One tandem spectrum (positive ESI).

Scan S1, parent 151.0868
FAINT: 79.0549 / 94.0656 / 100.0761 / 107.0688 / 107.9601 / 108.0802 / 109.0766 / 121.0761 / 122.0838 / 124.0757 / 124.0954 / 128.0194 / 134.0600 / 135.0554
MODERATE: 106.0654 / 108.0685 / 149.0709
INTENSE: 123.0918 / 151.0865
Main product ions: 123.0918 C7H11N2+, 108.0802 C7H10N+, 106.0654 C7H8N+. Ion formula C8H11N2O+; adduct and structure open. May be an in-source fragment. RT 122 s.

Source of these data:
Source: Homo sapiens
Instrument: Q Exactive
Preparation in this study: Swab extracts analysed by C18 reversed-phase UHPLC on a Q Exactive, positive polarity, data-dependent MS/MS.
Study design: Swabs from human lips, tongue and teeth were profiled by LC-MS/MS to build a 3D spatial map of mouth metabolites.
Method: C18 RP-UHPLC, Q Exactive, positive mode
Material: mouth swab
Project: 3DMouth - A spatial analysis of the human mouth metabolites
Tags: Human, Swab, Mouth, Teeth
